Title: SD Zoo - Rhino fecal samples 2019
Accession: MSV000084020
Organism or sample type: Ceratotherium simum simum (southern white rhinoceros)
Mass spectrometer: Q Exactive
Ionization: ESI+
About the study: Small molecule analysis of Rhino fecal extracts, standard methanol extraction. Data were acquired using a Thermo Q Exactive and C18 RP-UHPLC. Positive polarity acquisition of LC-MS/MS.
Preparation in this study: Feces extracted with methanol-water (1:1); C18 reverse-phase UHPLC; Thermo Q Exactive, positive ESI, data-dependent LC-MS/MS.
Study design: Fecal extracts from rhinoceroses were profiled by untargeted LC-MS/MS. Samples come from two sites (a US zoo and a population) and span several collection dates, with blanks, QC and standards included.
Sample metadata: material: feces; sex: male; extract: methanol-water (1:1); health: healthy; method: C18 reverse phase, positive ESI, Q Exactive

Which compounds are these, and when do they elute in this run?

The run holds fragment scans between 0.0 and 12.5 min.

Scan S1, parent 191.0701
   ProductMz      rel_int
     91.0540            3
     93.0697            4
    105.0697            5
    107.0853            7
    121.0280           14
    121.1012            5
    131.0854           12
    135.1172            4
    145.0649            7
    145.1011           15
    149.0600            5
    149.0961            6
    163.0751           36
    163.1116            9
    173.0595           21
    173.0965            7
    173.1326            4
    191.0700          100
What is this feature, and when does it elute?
Composition C11H11O3+; not identified further. Retention 2.8 min.
Peak formulas, by exact mass: 91.0540: C7H7+ | 93.0697: C7H9+ | 105.0697: C8H9+ | 107.0853: C8H11+ | 121.0280: C7H5O2+ | 145.0649: C10H9O+ | 149.0600: C9H9O2+ | 163.0751: C10H11O2+ | 173.0595: C11H9O2+ | 191.0700: C11H11O3+ (precursor)

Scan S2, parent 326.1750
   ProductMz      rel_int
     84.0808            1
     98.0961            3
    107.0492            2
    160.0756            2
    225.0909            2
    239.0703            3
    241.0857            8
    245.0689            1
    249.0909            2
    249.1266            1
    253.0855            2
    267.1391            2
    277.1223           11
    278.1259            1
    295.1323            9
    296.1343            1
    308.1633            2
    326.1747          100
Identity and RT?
C20H24NO3+; most likely C20H23NO3 as [M+H]+. No structure assigned. Retention 3.2 min.
Peak formulas, by exact mass: 84.0808: C5H10N+ | 98.0961: C6H12N+ | 107.0492: C7H7O+ | 160.0756: C10H10NO+ | 225.0909: C15H13O2+ | 239.0703: C15H11O3+ | 241.0857: C15H13O3+ | 249.0909: C17H13O2+ | 249.1266: C18H17O+ | 253.0855: C16H13O3+ | 277.1223: C19H17O2+ | 295.1323: C19H19O3+ | 308.1633: C20H22NO2+ | 326.1747: C20H24NO3+ (precursor)

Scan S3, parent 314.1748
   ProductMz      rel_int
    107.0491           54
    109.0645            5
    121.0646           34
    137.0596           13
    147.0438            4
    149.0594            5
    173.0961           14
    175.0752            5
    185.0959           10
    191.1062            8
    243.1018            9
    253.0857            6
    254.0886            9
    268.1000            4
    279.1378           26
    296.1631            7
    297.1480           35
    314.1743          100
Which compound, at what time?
Composition C19H24NO3+; not identified further. Retention 3.2 min.
Peak formulas, by exact mass: 107.0491: C7H7O+ | 109.0645: C7H9O+ | 121.0646: C8H9O+ | 137.0596: C8H9O2+ | 147.0438: C9H7O2+ | 149.0594: C9H9O2+ | 173.0961: C12H13O+ | 175.0752: C11H11O2+ | 185.0959: C13H13O+ | 191.1062: C12H15O2+ | 243.1018: C15H15O3+ | 279.1378: C19H19O2+ | 297.1480: C19H21O3+ | 314.1743: C19H24NO3+ (precursor)

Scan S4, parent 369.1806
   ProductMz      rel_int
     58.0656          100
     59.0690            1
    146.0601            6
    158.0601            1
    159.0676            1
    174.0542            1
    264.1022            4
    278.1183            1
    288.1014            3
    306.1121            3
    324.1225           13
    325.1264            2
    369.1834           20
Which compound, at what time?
C21H25N2O4+; most likely C21H24N2O4 as [M+H]+. No structure assigned. Retention 2.8 min.
Peak formulas, by exact mass: 58.0656: C3H8N+ | 146.0601: C9H8NO+ | 324.1225: C19H18NO4+ | 369.1834: C21H25N2O4+ (precursor)

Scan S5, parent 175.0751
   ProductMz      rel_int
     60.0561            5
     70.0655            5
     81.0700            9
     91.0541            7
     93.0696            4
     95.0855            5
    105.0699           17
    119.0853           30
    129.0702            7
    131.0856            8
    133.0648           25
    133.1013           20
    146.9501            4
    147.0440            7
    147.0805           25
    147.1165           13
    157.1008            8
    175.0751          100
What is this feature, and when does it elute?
The ion is best explained as C11H11O2+. Retention 2.8 min.
Peak formulas, by exact mass: 91.0541: C7H7+ | 93.0696: C7H9+ | 105.0699: C8H9+ | 119.0853: C9H11+ | 129.0702: C10H9+ | 131.0856: C10H11+ | 133.0648: C9H9O+ | 147.0440: C9H7O2+ | 147.0805: C10H11O+ | 175.0751: C11H11O2+ (precursor)

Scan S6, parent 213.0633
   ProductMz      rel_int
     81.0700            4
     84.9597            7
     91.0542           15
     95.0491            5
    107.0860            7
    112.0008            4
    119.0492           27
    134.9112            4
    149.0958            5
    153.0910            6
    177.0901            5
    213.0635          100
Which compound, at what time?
Composition C10H10N2NaO2+; not identified further. Another ion of the same compound would help confirm this. Retention 2.8 min.
Peak formulas, by exact mass: 81.0700: C6H9+ | 91.0542: C7H7+ | 95.0491: C6H7O+ | 119.0492: C8H7O+ | 213.0635: C10H10N2NaO2+ (precursor)

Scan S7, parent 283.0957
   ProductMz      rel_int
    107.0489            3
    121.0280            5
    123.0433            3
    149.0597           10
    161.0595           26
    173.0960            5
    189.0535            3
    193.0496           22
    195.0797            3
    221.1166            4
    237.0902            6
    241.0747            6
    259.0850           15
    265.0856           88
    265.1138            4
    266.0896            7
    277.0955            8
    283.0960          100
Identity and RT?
Composition C17H15O4+; not identified further. Retention 3.6 min.
Peak formulas, by exact mass: 121.0280: C7H5O2+ | 149.0597: C9H9O2+ | 161.0595: C10H9O2+ | 193.0496: C10H9O4+ | 237.0902: C16H13O2+ | 265.0856: C17H13O3+ | 283.0960: C17H15O4+ (precursor)
